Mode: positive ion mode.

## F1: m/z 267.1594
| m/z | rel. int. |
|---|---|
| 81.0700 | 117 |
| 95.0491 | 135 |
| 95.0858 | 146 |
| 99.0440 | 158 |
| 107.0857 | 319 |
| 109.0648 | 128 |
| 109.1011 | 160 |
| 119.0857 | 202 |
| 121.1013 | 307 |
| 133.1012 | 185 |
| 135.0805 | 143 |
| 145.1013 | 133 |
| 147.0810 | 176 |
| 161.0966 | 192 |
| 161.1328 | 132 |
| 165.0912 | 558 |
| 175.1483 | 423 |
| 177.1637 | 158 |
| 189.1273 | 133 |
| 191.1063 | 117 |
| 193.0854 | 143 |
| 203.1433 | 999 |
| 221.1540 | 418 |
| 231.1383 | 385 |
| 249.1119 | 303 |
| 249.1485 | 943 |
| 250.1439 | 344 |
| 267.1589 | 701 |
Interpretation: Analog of parthenolide (C=C1C(=O)OC2C1CCC(C)=CCCC1(C)OC21); mass difference +18.0106, +H2O. Ion formula C15H23O4+. Treat the relationship as a lead only. tR 367 s.
Peak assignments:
  81.0700: C6H9+
  95.0858: C7H11+
  107.0857: C8H11+
  109.0648: C7H9O+
  109.1011: C8H13+
  119.0857: C9H11+
  121.1013: C9H13+
  133.1012: C10H13+
  135.0805: C9H11O+
  145.1013: C11H13+
  147.0810: C10H11O+
  161.0966: C11H13O+
  161.1328: C12H17+
  165.0912: C10H13O2+
  175.1483: C13H19+ (C2H4O4 lost)
  189.1273: C13H17O+ (C2H6O3 lost)
  191.1063: C12H15O2+ (C3H8O2 lost)
  193.0854: C11H13O3+ (C4H10O lost)
  203.1433: C14H19O+ (CH2O2 + H2O lost)
  221.1540: C14H21O2+ (CH2O2 lost)
  231.1383: C15H19O2+ (2 H2O lost)
  249.1485: C15H21O3+ (H2O lost)
  267.1589: C15H23O4+ precursor

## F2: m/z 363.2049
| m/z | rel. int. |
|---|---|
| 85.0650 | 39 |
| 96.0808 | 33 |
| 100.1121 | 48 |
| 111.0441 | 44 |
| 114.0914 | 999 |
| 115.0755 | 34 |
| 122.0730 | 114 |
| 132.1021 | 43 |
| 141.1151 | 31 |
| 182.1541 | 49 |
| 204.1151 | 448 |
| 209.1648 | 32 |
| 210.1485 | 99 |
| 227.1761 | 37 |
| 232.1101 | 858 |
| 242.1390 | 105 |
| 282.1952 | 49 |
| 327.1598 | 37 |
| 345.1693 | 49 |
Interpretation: Not annotated. tR 372 s.

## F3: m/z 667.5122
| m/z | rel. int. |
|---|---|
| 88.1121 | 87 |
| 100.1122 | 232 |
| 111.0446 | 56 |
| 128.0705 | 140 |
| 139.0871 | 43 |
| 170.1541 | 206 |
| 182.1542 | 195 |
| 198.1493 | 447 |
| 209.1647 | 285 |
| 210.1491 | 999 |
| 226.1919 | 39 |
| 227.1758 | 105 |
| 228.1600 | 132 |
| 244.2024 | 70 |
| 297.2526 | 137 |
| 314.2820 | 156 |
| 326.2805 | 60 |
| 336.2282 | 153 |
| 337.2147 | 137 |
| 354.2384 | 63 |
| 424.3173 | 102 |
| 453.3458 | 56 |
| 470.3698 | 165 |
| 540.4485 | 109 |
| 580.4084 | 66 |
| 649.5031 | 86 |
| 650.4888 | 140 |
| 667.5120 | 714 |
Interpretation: Ion C35H67N6O6+, likely [M+H]+ of C35H66N6O6; structure open. Estimated probability 0.96. tR 380 s.
Peak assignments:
  88.1121: C5H14N+
  100.1122: C6H14N+
  111.0446: C6H7O2+
  128.0705: C6H10NO2+
  139.0871: C7H11N2O+
  170.1541: C10H20NO+
  182.1542: C11H20NO+
  198.1493: C11H20NO2+
  209.1647: C12H21N2O+
  210.1491: C12H20NO2+
  227.1758: C12H23N2O2+
  228.1600: C12H22NO3+
  244.2024: C12H26N3O2+
  326.2805: C18H36N3O2+
  336.2282: C18H30N3O3+
  337.2147: C19H25N6+
  354.2384: C18H32N3O4+
  424.3173: C23H42N3O4+
  470.3698: C24H48N5O4+
  540.4485: C29H58N5O4+
  580.4084: C30H54N5O6+ (C5H13N lost)
  649.5031: C35H65N6O5+ (H2O lost)
  667.5120: C35H67N6O6+ precursor

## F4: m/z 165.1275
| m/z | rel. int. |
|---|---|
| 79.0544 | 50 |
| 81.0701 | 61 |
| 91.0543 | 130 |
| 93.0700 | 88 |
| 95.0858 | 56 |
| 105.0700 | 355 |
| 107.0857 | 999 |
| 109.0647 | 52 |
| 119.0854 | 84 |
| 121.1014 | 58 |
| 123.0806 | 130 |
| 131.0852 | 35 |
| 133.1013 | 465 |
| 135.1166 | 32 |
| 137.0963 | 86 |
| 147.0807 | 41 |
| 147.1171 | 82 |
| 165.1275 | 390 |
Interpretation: Ion formula C11H17O+; adduct and structure open. Estimated probability 1.00. tR 385 s.
Peak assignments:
  79.0544: C6H7+ (C5H10O lost)
  81.0701: C6H9+ (C5H8O lost)
  91.0543: C7H7+ (C4H10O lost)
  93.0700: C7H9+ (C4H8O lost)
  95.0858: C7H11+ (C4H6O lost)
  105.0700: C8H9+ (C3H8O lost)
  107.0857: C8H11+ (C3H6O lost)
  109.0647: C7H9O+ (C4H8 lost)
  119.0854: C9H11+ (C2H6O lost)
  121.1014: C9H13+ (C2H4O lost)
  123.0806: C8H11O+ (C3H6 lost)
  133.1013: C10H13+ (CH4O lost)
  137.0963: C9H13O+ (C2H4 lost)
  147.1171: C11H15+ (H2O lost)
  165.1275: C11H17O+ precursor

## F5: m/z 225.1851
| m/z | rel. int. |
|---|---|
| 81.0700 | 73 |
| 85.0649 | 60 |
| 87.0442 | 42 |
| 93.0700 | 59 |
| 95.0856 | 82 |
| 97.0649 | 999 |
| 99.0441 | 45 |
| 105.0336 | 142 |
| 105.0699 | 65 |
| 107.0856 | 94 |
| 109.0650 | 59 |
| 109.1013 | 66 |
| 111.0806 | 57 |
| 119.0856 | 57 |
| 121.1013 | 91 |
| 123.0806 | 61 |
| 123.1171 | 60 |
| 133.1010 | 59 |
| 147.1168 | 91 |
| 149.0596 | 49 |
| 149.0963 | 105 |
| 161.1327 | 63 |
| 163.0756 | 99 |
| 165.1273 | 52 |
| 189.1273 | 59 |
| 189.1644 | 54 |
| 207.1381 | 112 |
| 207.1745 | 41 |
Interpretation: Ion formula C14H25O2+; adduct and structure open. Estimated probability 0.97. tR 397 s.
Peak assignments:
  81.0700: C6H9+
  85.0649: C5H9O+
  87.0442: C4H7O2+
  93.0700: C7H9+
  95.0856: C7H11+
  97.0649: C6H9O+
  99.0441: C5H7O2+
  105.0699: C8H9+
  107.0856: C8H11+
  109.0650: C7H9O+
  109.1013: C8H13+
  111.0806: C7H11O+
  119.0856: C9H11+
  121.1013: C9H13+
  123.0806: C8H11O+
  123.1171: C9H15+
  147.1168: C11H15+ (C3H10O2 lost)
  161.1327: C12H17+ (C2H8O2 lost)
  165.1273: C11H17O+ (C3H8O lost)
  189.1644: C14H21+ (2 H2O lost)
  207.1745: C14H23O+ (H2O lost)

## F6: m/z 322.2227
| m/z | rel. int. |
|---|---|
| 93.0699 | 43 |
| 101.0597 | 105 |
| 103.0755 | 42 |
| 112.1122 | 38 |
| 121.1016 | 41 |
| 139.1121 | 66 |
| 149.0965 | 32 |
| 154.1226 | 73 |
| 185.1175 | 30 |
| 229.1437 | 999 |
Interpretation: Ion C15H32NO6+, likely [M+NH4]+ of C15H28O6; structure open. Estimated probability 0.97. tR 403 s.
Chance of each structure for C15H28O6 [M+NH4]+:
  COCCOCCOC(=O)CCCCCCCCC(=O)O (in silico), p=0.16
  something else, p=0.84
Peak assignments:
  93.0699: C7H9+
  101.0597: C5H9O2+
  103.0755: C5H11O2+
  121.1016: C9H13+
  139.1121: C9H15O+
  154.1226: C9H16NO+
  229.1437: C12H21O4+ (C3H11NO2 lost)

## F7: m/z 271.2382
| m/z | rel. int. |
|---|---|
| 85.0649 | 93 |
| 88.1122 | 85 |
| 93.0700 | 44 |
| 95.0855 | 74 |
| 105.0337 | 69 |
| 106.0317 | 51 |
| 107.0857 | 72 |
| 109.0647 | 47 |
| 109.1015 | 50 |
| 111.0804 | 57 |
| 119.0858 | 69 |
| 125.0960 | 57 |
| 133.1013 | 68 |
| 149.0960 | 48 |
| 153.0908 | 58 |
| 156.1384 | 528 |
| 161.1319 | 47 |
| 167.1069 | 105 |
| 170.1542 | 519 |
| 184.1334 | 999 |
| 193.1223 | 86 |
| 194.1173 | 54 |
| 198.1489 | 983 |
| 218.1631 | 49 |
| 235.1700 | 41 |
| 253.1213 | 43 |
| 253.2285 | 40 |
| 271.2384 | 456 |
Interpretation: Ion C15H31N2O2+, likely [M+H]+ of C15H30N2O2; structure open. Estimated probability 0.97. tR 443 s.
Peak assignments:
  85.0649: C5H9O+
  88.1122: C5H14N+
  93.0700: C7H9+
  95.0855: C7H11+
  105.0337: C7H5O+
  107.0857: C8H11+
  109.0647: C7H9O+
  109.1015: C8H13+
  111.0804: C7H11O+
  119.0858: C9H11+
  125.0960: C8H13O+
  133.1013: C10H13+
  149.0960: C10H13O+
  156.1384: C9H18NO+
  161.1319: C12H17+
  170.1542: C10H20NO+
  184.1334: C10H18NO2+ (C5H13N lost)
  198.1489: C11H20NO2+ (C4H11N lost)
  271.2384: C15H31N2O2+ precursor

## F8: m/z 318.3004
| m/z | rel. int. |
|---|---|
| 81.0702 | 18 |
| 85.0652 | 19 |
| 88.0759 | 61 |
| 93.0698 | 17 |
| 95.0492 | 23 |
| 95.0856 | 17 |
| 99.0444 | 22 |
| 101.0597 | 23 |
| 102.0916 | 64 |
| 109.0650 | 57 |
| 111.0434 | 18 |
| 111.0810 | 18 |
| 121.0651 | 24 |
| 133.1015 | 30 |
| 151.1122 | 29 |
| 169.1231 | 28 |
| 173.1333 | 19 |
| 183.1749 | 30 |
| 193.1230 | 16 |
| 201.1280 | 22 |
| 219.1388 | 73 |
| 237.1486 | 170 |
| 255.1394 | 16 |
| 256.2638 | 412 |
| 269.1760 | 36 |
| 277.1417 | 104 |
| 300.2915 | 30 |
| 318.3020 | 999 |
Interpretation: Ion formula C18H40NO3+; adduct and structure open. Estimated probability 0.98. tR 517 s.
Peak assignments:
  81.0702: C6H9+
  85.0652: C5H9O+
  93.0698: C7H9+
  95.0492: C6H7O+
  95.0856: C7H11+
  99.0444: C5H7O2+
  101.0597: C5H9O2+
  109.0650: C7H9O+
  111.0810: C7H11O+
  133.1015: C10H13+
  151.1122: C10H15O+
  169.1231: C10H17O2+
  256.2638: C16H34NO+ (C2H6O2 lost)
  318.3020: C18H40NO3+ precursor

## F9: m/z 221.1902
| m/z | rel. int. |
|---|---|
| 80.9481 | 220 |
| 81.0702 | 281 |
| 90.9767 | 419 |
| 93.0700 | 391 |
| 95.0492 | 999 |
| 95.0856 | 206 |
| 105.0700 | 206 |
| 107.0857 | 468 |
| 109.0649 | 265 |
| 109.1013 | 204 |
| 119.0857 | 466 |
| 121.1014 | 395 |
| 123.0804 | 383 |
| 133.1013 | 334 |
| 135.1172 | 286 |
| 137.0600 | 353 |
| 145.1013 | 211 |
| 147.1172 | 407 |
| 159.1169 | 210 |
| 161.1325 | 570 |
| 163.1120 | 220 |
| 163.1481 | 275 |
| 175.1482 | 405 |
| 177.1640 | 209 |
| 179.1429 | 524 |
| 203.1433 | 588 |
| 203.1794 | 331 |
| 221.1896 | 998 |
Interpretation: Ion formula C15H25O+; adduct and structure open. Estimated probability 1.00. tR 548 s.
Peak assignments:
  81.0702: C6H9+
  93.0700: C7H9+
  95.0492: C6H7O+
  95.0856: C7H11+
  105.0700: C8H9+
  107.0857: C8H11+
  109.0649: C7H9O+
  109.1013: C8H13+
  119.0857: C9H11+
  121.1014: C9H13+
  123.0804: C8H11O+ (C7H14 lost)
  133.1013: C10H13+ (C5H12O lost)
  135.1172: C10H15+ (C5H10O lost)
  147.1172: C11H15+ (C4H10O lost)
  159.1169: C12H15+ (C3H10O lost)
  161.1325: C12H17+ (C3H8O lost)
  163.1120: C11H15O+ (C4H10 lost)
  163.1481: C12H19+ (C3H6O lost)
  175.1482: C13H19+ (C2H6O lost)
  177.1640: C13H21+ (C2H4O lost)
  179.1429: C12H19O+ (C3H6 lost)
  203.1794: C15H23+ (H2O lost)
  221.1896: C15H25O+ precursor

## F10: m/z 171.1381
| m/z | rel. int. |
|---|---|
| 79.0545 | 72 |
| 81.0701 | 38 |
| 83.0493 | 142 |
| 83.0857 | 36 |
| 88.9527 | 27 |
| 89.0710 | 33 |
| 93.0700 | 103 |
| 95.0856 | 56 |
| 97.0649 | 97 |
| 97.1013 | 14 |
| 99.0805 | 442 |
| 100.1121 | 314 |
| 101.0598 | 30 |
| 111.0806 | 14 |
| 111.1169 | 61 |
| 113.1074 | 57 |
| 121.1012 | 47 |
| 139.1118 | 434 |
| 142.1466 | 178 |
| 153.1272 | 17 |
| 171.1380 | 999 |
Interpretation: Ion C10H19O2+, likely [M+H]+ of C10H18O2; structure open. Estimated probability 0.96. tR 555 s.
Peak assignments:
  79.0545: C6H7+ (C4H12O2 lost)
  81.0701: C6H9+ (C4H10O2 lost)
  83.0493: C5H7O+ (C5H12O lost)
  83.0857: C6H11+ (C4H8O2 lost)
  93.0700: C7H9+ (C3H10O2 lost)
  95.0856: C7H11+ (C3H8O2 lost)
  97.0649: C6H9O+ (C4H10O lost)
  99.0805: C6H11O+ (C4H8O lost)
  101.0598: C5H9O2+ (C5H10 lost)
  111.1169: C8H15+ (C2H4O2 lost)
  121.1012: C9H13+ (CH6O2 lost)
  139.1118: C9H15O+ (CH4O lost)
  171.1380: C10H19O2+ precursor

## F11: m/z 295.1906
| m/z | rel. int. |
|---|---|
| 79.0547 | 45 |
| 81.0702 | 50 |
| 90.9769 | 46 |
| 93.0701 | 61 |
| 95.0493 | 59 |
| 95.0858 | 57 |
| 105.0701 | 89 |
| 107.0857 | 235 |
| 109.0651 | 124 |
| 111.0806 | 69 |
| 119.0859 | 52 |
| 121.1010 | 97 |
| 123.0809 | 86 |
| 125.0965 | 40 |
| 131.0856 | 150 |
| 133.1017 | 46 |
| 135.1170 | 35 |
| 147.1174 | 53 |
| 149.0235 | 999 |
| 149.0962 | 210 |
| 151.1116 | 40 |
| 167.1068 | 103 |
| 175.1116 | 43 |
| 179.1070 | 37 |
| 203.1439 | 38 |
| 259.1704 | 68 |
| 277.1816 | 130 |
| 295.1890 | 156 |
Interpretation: Ion formula C17H27O4+; adduct and structure open. Estimated probability 1.00. tR 560 s.
Peak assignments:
  79.0547: C6H7+
  81.0702: C6H9+
  93.0701: C7H9+
  95.0493: C6H7O+
  95.0858: C7H11+
  105.0701: C8H9+
  107.0857: C8H11+
  109.0651: C7H9O+
  111.0806: C7H11O+
  119.0859: C9H11+
  121.1010: C9H13+
  123.0809: C8H11O+
  131.0856: C10H11+
  133.1017: C10H13+
  147.1174: C11H15+
  149.0235: C8H5O3+
  149.0962: C10H13O+
  167.1068: C10H15O2+
  175.1116: C12H15O+
  259.1704: C17H23O2+ (2 H2O lost)
  295.1890: C17H27O4+ precursor

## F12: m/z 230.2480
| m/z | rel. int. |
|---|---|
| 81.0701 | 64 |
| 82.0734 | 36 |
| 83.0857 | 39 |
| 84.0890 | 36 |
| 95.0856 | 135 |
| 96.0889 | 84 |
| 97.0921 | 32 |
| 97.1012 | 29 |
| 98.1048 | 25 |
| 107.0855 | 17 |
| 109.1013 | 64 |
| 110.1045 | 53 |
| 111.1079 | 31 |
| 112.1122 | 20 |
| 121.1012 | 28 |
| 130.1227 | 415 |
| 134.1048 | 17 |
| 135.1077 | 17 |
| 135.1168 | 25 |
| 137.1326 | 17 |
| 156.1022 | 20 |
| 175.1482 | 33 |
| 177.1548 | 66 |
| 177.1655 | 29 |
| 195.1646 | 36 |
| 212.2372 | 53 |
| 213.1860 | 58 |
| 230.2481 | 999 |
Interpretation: Ion formula C14H32NO+; adduct and structure open. Estimated probability 0.99. tR 565 s.
Peak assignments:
  81.0701: C6H9+
  83.0857: C6H11+
  95.0856: C7H11+
  97.1012: C7H13+
  109.1013: C8H13+
  112.1122: C7H14N+
  130.1227: C7H16NO+
  212.2372: C14H30N+ (H2O lost)
  230.2481: C14H32NO+ precursor

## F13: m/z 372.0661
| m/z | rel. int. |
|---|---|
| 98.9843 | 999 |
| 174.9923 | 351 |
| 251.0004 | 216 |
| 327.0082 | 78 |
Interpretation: Unknown. tR 568 s.

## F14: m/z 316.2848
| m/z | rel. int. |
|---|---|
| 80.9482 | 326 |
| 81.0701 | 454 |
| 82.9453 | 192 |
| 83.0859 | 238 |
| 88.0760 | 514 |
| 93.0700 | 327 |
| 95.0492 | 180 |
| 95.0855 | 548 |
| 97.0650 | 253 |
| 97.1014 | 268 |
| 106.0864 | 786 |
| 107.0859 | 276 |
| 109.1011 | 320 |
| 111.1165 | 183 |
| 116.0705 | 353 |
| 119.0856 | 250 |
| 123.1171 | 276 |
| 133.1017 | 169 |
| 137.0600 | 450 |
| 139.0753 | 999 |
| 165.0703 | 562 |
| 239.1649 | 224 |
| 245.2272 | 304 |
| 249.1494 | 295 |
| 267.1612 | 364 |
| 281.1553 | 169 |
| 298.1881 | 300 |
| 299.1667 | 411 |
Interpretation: Ion formula C18H38NO3+; adduct and structure open. Estimated probability 0.99. tR 577 s.
Peak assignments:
  81.0701: C6H9+
  83.0859: C6H11+
  93.0700: C7H9+
  95.0492: C6H7O+
  95.0855: C7H11+
  97.0650: C6H9O+
  97.1014: C7H13+
  107.0859: C8H11+
  109.1011: C8H13+
  111.1165: C8H15+
  119.0856: C9H11+
  123.1171: C9H15+
  133.1017: C10H13+
  139.0753: C8H11O2+
  245.2272: C18H29+ (H9NO3 lost)

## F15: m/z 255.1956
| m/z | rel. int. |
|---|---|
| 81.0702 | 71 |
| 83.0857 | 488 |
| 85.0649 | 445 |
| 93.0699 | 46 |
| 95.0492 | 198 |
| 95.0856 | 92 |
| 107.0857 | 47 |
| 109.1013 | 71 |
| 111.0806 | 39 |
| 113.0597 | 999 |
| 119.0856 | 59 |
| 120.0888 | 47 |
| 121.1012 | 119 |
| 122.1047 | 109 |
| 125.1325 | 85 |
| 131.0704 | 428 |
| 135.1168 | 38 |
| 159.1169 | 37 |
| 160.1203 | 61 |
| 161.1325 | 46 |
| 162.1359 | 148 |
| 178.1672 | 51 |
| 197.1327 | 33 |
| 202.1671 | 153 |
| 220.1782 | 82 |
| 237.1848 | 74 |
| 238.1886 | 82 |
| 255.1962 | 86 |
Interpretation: Ion formula C15H27O3+; adduct and structure open. Estimated probability 1.00. tR 583 s.
Peak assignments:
  81.0702: C6H9+
  83.0857: C6H11+
  85.0649: C5H9O+
  93.0699: C7H9+
  95.0492: C6H7O+
  95.0856: C7H11+
  107.0857: C8H11+
  109.1013: C8H13+
  113.0597: C6H9O2+
  119.0856: C9H11+
  121.1012: C9H13+
  125.1325: C9H17+
  131.0704: C6H11O3+
  161.1325: C12H17+ (C3H10O3 lost)
  237.1848: C15H25O2+ (H2O lost)
  255.1962: C15H27O3+ precursor

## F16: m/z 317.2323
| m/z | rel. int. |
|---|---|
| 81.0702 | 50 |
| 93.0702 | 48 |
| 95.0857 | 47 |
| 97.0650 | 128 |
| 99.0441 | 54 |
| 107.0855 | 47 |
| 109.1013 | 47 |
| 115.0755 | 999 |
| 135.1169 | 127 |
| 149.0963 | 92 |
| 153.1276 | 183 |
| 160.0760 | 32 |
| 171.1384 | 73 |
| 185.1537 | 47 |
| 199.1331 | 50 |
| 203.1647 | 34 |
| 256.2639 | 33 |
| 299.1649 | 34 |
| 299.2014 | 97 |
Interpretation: Ion C17H33O5+, likely [M+H]+ of C17H32O5; structure open. Estimated probability 0.98. tR 598 s.
Peak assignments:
  81.0702: C6H9+
  93.0702: C7H9+
  95.0857: C7H11+
  97.0650: C6H9O+
  99.0441: C5H7O2+
  107.0855: C8H11+
  109.1013: C8H13+
  115.0755: C6H11O2+
  135.1169: C10H15+
  149.0963: C10H13O+
  153.1276: C10H17O+
  171.1384: C10H19O2+
  185.1537: C11H21O2+
  199.1331: C11H19O3+

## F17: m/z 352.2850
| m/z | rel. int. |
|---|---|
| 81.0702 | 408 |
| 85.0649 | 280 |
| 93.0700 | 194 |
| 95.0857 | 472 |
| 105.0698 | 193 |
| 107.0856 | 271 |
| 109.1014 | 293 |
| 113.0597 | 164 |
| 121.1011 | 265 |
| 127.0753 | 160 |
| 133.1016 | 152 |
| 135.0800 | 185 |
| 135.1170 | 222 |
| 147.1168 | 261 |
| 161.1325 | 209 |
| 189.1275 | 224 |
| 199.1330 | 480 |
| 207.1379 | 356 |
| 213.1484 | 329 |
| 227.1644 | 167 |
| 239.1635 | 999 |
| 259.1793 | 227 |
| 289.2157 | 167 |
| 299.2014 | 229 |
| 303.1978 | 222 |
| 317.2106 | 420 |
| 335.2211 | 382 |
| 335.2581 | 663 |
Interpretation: Ion formula C21H38NO3+; adduct and structure open. Estimated probability 1.00. tR 603 s.
Peak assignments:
  81.0702: C6H9+
  85.0649: C5H9O+
  93.0700: C7H9+
  95.0857: C7H11+
  105.0698: C8H9+
  107.0856: C8H11+
  109.1014: C8H13+
  113.0597: C6H9O2+
  121.1011: C9H13+
  127.0753: C7H11O2+
  133.1016: C10H13+
  135.0800: C9H11O+
  135.1170: C10H15+
  147.1168: C11H15+
  161.1325: C12H17+
  189.1275: C13H17O+
  199.1330: C11H19O3+
  207.1379: C13H19O2+
  213.1484: C12H21O3+
  227.1644: C13H23O3+
  239.1635: C14H23O3+
  289.2157: C19H29O2+ (C2H9NO lost)
  335.2581: C21H35O3+ (NH3 lost)

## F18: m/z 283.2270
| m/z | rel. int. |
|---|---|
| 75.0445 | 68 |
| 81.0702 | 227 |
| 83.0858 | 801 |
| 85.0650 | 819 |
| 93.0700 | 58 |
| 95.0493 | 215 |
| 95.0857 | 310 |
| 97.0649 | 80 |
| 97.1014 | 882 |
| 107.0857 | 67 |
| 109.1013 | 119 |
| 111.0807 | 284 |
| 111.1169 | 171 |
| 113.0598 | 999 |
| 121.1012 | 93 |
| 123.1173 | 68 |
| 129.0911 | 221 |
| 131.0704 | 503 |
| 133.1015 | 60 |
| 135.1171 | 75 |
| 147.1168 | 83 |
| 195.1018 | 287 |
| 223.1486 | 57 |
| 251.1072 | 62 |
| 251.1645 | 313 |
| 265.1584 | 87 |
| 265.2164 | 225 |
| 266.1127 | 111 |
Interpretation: Ion formula C17H31O3+; adduct and structure open. Estimated probability 0.99. tR 621 s.
Peak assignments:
  75.0445: C3H7O2+
  81.0702: C6H9+
  83.0858: C6H11+
  85.0650: C5H9O+
  93.0700: C7H9+
  95.0493: C6H7O+
  95.0857: C7H11+
  97.0649: C6H9O+
  97.1014: C7H13+
  107.0857: C8H11+
  109.1013: C8H13+
  111.0807: C7H11O+
  111.1169: C8H15+
  113.0598: C6H9O2+
  121.1012: C9H13+
  123.1173: C9H15+
  129.0911: C7H13O2+
  131.0704: C6H11O3+
  133.1015: C10H13+
  135.1171: C10H15+
  147.1168: C11H15+
  265.2164: C17H29O2+ (H2O lost)

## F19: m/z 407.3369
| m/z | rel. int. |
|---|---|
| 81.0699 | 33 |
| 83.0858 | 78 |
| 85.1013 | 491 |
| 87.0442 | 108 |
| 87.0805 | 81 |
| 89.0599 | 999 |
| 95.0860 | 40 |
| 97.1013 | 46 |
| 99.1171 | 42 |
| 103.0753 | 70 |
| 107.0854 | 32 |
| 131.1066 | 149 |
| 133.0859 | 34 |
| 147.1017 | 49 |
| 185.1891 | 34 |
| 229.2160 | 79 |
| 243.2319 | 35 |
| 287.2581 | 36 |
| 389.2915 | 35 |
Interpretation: Ion C22H47O6+, likely [M+H]+ of C22H46O6; structure open. Likely class: Organooxygen compounds. Estimated probability 0.97. tR 653 s.
Peak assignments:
  83.0858: C6H11+
  85.1013: C6H13+
  87.0442: C4H7O2+
  87.0805: C5H11O+
  95.0860: C7H11+
  97.1013: C7H13+
  99.1171: C7H15+
  103.0753: C5H11O2+
  131.1066: C7H15O2+
  147.1017: C7H15O3+
  229.2160: C14H29O2+

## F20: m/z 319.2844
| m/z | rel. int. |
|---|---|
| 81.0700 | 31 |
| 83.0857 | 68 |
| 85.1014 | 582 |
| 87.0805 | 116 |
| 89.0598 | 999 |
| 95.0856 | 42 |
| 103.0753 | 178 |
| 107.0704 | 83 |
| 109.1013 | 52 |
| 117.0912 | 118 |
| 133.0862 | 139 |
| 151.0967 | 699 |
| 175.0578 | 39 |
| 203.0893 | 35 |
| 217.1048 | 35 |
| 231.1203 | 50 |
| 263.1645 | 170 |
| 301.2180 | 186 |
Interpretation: Ion C18H39O4+, likely [M+H]+ of C18H38O4; structure open. Likely class: Organooxygen compounds. Estimated probability 0.95. tR 656 s.
Chance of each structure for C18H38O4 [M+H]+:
  Triethylene Glycol Monododecyl Ether, CCCCCCCCCCCCOCCOCCOCCO, p=0.18
  2-[2-[2-(3-methylundecoxy)ethoxy]ethoxy]ethanol, CCCCCCCCC(C)CCOCCOCCOCCO, p=0.04
  something else, p=0.78
Peak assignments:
  83.0857: C6H11+
  85.1014: C6H13+
  87.0805: C5H11O+
  95.0856: C7H11+
  103.0753: C5H11O2+
  107.0704: C4H11O3+
  109.1013: C8H13+
  117.0912: C6H13O2+
  151.0967: C6H15O4+

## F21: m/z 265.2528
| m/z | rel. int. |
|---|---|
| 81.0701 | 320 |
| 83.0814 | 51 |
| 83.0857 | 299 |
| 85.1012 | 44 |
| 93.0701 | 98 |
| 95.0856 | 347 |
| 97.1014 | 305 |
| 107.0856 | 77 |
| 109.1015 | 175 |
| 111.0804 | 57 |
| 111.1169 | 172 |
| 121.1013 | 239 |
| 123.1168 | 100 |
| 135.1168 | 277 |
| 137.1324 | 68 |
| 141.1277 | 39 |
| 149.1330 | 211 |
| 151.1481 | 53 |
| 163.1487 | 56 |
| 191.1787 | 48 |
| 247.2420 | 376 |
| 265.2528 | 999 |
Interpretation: Ion formula C18H33O+; adduct and structure open. Likely class: Fatty Acyls. Estimated probability 1.00. tR 677 s.
Peak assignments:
  81.0701: C6H9+
  83.0857: C6H11+
  85.1012: C6H13+
  93.0701: C7H9+
  95.0856: C7H11+
  97.1014: C7H13+
  107.0856: C8H11+
  109.1015: C8H13+
  111.0804: C7H11O+
  111.1169: C8H15+
  121.1013: C9H13+
  123.1168: C9H15+
  135.1168: C10H15+
  137.1324: C10H17+
  141.1277: C9H17O+
  149.1330: C11H17+
  151.1481: C11H19+
  163.1487: C12H19+
  191.1787: C14H23+ (C4H10O lost)
  247.2420: C18H31+ (H2O lost)
  265.2528: C18H33O+ precursor

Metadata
Source given for the study: environmental samples
Acquired on: Q Exactive
This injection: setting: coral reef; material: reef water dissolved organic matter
Data set: Moorea2021 Diel PearlJam Recharge
Keywords: Coral reefs, DOM
